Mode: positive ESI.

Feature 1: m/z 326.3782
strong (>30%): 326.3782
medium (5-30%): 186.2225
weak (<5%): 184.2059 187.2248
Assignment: [M]+ of C22H48N: Didecyl-dimethylammonium, CCCCCCCCCC[N+](C)(C)CCCCCCCCCC, or an isomer much like it. Class: Organonitrogen compounds. Eluted at 568 s.
Chance of each structure for C22H48N [M]+: Didecyl-dimethylammonium, CCCCCCCCCC[N+](C)(C)CCCCCCCCCC (96%) | not listed (4%)
Assigned peaks: 184.2059 C12H26N+ | 186.2225 C12H28N+ | 326.3782 C22H48N+ (precursor)

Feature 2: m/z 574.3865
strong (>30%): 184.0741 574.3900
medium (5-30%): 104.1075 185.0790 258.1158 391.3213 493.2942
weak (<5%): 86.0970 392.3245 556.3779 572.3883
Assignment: Fragments are those of a lysophosphatidylcholine. Mass fits LPC 22:3, C30H56NO7P, as [M+H]+. Double-bond position and branching are not determined. Eluted at 550 s.
Assigned peaks: 86.0970 C5H12N+ | 104.1075 C5H14NO+ | 184.0741 C5H15NO4P+ | 391.3213 C25H43O3+ | 556.3779 C30H55NO6P+

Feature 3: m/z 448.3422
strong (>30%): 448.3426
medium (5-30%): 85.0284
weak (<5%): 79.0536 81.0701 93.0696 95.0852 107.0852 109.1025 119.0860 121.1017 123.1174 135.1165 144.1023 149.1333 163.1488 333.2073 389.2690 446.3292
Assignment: Level 3: CAR 20:4 | C27H45NO4 | [M+H]+. Eluted at 504 s.
Assigned peaks: 79.0536 C6H7+ | 81.0701 C6H9+ | 85.0284 C4H5O2+ | 93.0696 C7H9+ | 95.0852 C7H11+ | 107.0852 C8H11+ | 119.0860 C9H11+ | 121.1017 C9H13+ | 123.1174 C9H15+ | 135.1165 C10H15+ | 144.1023 C7H14NO2+ | 149.1333 C11H17+ | 163.1488 C12H19+ | 333.2073 C20H29O4+ | 389.2690 C24H37O4+ | 448.3426 C27H46NO4+ (precursor)

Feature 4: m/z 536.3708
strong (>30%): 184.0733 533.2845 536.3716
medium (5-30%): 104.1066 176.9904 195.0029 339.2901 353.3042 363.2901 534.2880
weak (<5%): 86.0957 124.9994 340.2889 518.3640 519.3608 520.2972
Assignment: lysophosphatidylcholine; LPC 19:1; C27H54NO7P; [M+H]+. Eluted at 542 s.
Assigned peaks: 86.0957 C5H12N+ | 104.1066 C5H14NO+ | 124.9994 C2H6O4P+ | 184.0733 C5H15NO4P+ | 339.2901 C21H39O3+ | 353.3042 C22H41O3+ | 536.3716 C27H55NO7P+ (precursor)

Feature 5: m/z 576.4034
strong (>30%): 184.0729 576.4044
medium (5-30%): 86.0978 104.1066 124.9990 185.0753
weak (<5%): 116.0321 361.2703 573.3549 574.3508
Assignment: Lipid: LPC 22:2 (C30H58NO7P, [M+H]+). Eluted at 577 s.
Assigned peaks: 104.1066 C5H14NO+ | 124.9990 C2H6O4P+ | 184.0729 C5H15NO4P+ | 576.4044 C30H59NO7P+ (precursor)

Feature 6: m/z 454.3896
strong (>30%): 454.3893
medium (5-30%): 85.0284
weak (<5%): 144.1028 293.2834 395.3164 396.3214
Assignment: Level 3: CAR 20:1 | C27H51NO4 | [M+H]+. Eluted at 585 s.
Assigned peaks: 85.0284 C4H5O2+ | 144.1028 C7H14NO2+ | 293.2834 C20H37O+ | 395.3164 C24H43O4+ | 454.3893 C27H52NO4+ (precursor)

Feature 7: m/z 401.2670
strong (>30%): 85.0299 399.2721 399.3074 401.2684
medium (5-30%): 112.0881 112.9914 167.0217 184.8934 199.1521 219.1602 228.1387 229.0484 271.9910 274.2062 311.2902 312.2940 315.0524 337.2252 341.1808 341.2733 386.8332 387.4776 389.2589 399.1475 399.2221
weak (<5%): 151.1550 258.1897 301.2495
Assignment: Unknown. Eluted at 598 s.

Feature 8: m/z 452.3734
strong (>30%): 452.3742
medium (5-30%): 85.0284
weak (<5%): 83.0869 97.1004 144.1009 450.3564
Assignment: [M+H]+ of CAR 20:2, C27H49NO4 (rule-based lipid annotation). The chain is known only by its carbons and double bonds. Eluted at 551 s.
Assigned peaks: 85.0284 C4H5O2+ | 97.1004 C7H13+ | 452.3742 C27H50NO4+ (precursor)

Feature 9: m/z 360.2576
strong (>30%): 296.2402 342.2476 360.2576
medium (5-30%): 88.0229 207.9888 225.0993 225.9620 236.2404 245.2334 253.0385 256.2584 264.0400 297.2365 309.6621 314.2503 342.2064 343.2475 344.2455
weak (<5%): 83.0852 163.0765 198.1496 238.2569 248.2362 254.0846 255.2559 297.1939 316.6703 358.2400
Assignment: Composition C19H38NO3S+; not identified further. Eluted at 537 s.
Assigned peaks: 83.0852 C6H11+ | 163.0765 C10H11O2+ | 198.1496 C11H20NO2+ | 296.2402 C18H34NS+ | 314.2503 C18H36NOS+ | 342.2476 C19H36NO2S+ | 360.2576 C19H38NO3S+ (precursor)

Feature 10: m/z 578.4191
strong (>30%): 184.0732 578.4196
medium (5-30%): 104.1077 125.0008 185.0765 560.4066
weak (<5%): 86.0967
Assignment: lysophosphatidylcholine; LPC 22:1; C30H60NO7P; [M+H]+. Eluted at 611 s.
Assigned peaks: 86.0967 C5H12N+ | 104.1077 C5H14NO+ | 125.0008 C2H6O4P+ | 184.0732 C5H15NO4P+ | 560.4066 C30H59NO6P+ | 578.4196 C30H61NO7P+ (precursor)

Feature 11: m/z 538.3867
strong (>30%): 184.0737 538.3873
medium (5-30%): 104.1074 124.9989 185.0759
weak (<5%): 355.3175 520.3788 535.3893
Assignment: Fragments are those of a lysophosphatidylcholine. Mass fits LPC 19:0, C27H56NO7P, as [M+H]+. Eluted at 579 s.
Assigned peaks: 104.1074 C5H14NO+ | 184.0737 C5H15NO4P+ | 520.3788 C27H55NO6P+ | 538.3873 C27H57NO7P+ (precursor)

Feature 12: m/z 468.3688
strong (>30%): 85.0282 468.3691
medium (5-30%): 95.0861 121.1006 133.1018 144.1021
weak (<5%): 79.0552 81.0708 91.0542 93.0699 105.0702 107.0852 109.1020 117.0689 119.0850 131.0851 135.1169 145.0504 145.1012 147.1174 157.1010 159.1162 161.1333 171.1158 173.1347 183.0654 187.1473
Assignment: Level 3: CAR 20:2;O | C27H49NO5 | [M+H]+. Eluted at 506 s.
Assigned peaks: 79.0552 C6H7+ | 81.0708 C6H9+ | 85.0282 C4H5O2+ | 91.0542 C7H7+ | 93.0699 C7H9+ | 95.0861 C7H11+ | 105.0702 C8H9+ | 107.0852 C8H11+ | 109.1020 C8H13+ | 119.0850 C9H11+ | 121.1006 C9H13+ | 131.0851 C10H11+ | 133.1018 C10H13+ | 135.1169 C10H15+ | 144.1021 C7H14NO2+ | 145.0504 C6H9O4+ | 145.1012 C11H13+ | 147.1174 C11H15+ | 157.1010 C12H13+ | 159.1162 C12H15+ | 161.1333 C12H17+ | 183.0654 C9H11O4+ | 468.3691 C27H50NO5+ (precursor)

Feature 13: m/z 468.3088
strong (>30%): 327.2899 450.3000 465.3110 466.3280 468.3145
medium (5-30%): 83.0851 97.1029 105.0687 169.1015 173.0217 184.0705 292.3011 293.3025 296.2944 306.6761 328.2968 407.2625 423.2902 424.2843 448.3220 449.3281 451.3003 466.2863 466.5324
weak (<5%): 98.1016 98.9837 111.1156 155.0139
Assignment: The ion is best explained as C22H47NO7P+. Eluted at 527 s.
Assigned peaks: 83.0851 C6H11+ | 98.9837 H4O4P+ | 169.1015 C13H13+ | 173.0217 C3H10O6P+ | 292.3011 C20H38N+ | 296.2944 C19H38NO+ | 327.2899 C20H39O3+ | 424.2843 C20H43NO6P+ | 450.3000 C22H45NO6P+ | 468.3145 C22H47NO7P+ (precursor)

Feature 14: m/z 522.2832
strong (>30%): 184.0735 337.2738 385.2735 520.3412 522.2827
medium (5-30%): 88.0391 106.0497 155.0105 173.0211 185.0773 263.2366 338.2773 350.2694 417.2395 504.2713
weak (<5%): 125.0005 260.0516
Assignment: [M+H]+ of LPS 18:2, C24H44NO9P. Eluted at 488 s.
Assigned peaks: 88.0391 C3H6NO2+ | 106.0497 C3H8NO3+ | 125.0005 C2H6O4P+ | 155.0105 C3H8O5P+ | 173.0211 C3H10O6P+ | 184.0735 C5H15NO4P+ | 263.2366 C18H31O+ | 337.2738 C21H37O3+ | 350.2694 C21H36NO3+ | 385.2735 C18H42O6P+ | 417.2395 C21H38O6P+ | 504.2713 C24H43NO8P+ | 522.2827 C24H45NO9P+ (precursor)

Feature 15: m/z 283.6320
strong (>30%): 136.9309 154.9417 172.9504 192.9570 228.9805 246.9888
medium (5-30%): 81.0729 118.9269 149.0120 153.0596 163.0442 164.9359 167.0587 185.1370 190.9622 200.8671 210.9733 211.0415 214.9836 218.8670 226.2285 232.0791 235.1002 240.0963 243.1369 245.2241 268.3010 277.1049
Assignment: No annotation. Eluted at 514 s.

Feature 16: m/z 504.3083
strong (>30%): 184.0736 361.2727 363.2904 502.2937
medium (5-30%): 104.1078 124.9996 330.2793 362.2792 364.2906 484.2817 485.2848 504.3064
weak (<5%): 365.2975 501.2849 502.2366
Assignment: Composition C25H47NO7P+; not identified further. Class: Glycerophospholipids. Eluted at 503 s.
Assigned peaks: 104.1078 C5H14NO+ | 124.9996 C2H6O4P+ | 184.0736 C5H15NO4P+ | 330.2793 C22H36NO+ | 361.2727 C23H37O3+ | 363.2904 C23H39O3+ | 504.3064 C25H47NO7P+ (precursor)

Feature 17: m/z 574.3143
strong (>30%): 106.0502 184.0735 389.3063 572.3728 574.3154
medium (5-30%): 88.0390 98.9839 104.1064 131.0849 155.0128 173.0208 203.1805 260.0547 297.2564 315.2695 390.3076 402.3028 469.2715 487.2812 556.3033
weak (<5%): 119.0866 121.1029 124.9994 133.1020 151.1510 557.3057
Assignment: [M+H]+ of LPS 22:4, C28H48NO9P. Eluted at 532 s.
Assigned peaks: 88.0390 C3H6NO2+ | 98.9839 H4O4P+ | 104.1064 C5H14NO+ | 106.0502 C3H8NO3+ | 119.0866 C9H11+ | 124.9994 C2H6O4P+ | 131.0849 C10H11+ | 133.1020 C10H13+ | 173.0208 C3H10O6P+ | 184.0735 C5H15NO4P+ | 203.1805 C15H23+ | 260.0547 C13H10NO5+ | 315.2695 C22H35O+ | 389.3063 C25H41O3+ | 469.2715 C25H42O6P+ | 487.2812 C25H44O7P+ | 556.3033 C28H47NO8P+

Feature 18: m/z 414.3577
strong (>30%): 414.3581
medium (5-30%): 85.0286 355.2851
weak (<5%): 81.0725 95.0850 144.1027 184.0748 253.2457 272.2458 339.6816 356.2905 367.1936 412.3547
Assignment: Level 3: CAR 17:0 | C24H47NO4 | [M+H]+. Eluted at 548 s.
Assigned peaks: 85.0286 C4H5O2+ | 95.0850 C7H11+ | 144.1027 C7H14NO2+ | 355.2851 C21H39O4+ | 414.3581 C24H48NO4+ (precursor)

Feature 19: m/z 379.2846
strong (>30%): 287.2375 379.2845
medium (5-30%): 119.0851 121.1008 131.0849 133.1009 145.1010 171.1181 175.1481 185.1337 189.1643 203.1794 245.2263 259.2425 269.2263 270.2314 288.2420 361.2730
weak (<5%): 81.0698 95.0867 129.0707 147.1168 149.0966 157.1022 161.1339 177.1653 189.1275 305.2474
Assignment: Composition C23H39O4+; not identified further. Class: Glycerolipids. Eluted at 589 s.
Assigned peaks: 81.0698 C6H9+ | 119.0851 C9H11+ | 121.1008 C9H13+ | 129.0707 C10H9+ | 131.0849 C10H11+ | 133.1009 C10H13+ | 145.1010 C11H13+ | 147.1168 C11H15+ | 149.0966 C10H13O+ | 157.1022 C12H13+ | 175.1481 C13H19+ | 185.1337 C14H17+ | 189.1275 C13H17O+ | 189.1643 C14H21+ | 203.1794 C15H23+ | 245.2263 C18H29+ | 259.2425 C19H31+ | 269.2263 C20H29+ | 287.2375 C20H31O+ | 305.2474 C20H33O2+ | 361.2730 C23H37O3+ | 379.2845 C23H39O4+ (precursor)

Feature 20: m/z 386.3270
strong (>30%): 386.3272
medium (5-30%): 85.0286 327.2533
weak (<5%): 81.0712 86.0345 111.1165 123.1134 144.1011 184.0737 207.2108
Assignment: Lipid: CAR 15:0 (C22H43NO4, [M+H]+). Eluted at 498 s.
Assigned peaks: 85.0286 C4H5O2+ | 111.1165 C8H15+ | 144.1011 C7H14NO2+ | 207.2108 C15H27+ | 327.2533 C19H35O4+ | 386.3272 C22H44NO4+ (precursor)

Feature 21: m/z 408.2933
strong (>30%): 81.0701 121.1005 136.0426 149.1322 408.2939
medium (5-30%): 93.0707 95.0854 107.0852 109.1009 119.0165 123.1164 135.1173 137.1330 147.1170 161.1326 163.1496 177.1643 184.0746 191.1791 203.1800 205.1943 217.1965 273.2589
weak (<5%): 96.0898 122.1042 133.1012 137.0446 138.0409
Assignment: Likely formula C24H41NO2S ([M+H]+, ion C24H42NO2S+). Class: Prenol lipids. Eluted at 534 s.
Chance of each structure for C24H41NO2S [M+H]+: COC(=O)C(N)CSCC=C(C)CCC=C(C)CCC=C(C)CCC=C(C)C (33%) | COC(=O)C(CS)NCC=C(C)CCC=C(C)CCC=C(C)CCC=C(C)C (5%) | COC(=O)C(N)CSC(C=C(C)CCC=C(C)C)CC=C(C)CCC=C(C)C (3%) | not listed (59%)
Assigned peaks: 81.0701 C6H9+ | 93.0707 C7H9+ | 95.0854 C7H11+ | 107.0852 C8H11+ | 109.1009 C8H13+ | 119.0165 C4H7O2S+ | 121.1005 C9H13+ | 123.1164 C9H15+ | 133.1012 C10H13+ | 135.1173 C10H15+ | 136.0426 C4H10NO2S+ | 137.1330 C10H17+ | 147.1170 C11H15+ | 149.1322 C11H17+ | 161.1326 C12H17+ | 177.1643 C13H21+ | 191.1791 C14H23+ | 203.1800 C15H23+ | 205.1943 C15H25+ | 273.2589 C20H33+ | 408.2939 C24H42NO2S+ (precursor)

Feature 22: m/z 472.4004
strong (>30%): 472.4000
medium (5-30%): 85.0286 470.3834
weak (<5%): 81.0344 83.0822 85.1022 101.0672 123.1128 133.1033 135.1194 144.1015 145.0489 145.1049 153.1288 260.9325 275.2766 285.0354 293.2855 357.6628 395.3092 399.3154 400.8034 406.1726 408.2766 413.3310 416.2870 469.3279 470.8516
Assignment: CAR 20:0;O, C27H53NO5, [M+H]+; acylcarnitine by its class-specific fragments. Eluted at 569 s.
Assigned peaks: 81.0344 C5H5O+ | 85.0286 C4H5O2+ | 85.1022 C6H13+ | 144.1015 C7H14NO2+ | 145.0489 C6H9O4+ | 293.2855 C20H37O+ | 472.4000 C27H54NO5+ (precursor)

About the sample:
Instrument: maXis
Run type: pooled QC
Title: CalTech murine model autism study
Tags: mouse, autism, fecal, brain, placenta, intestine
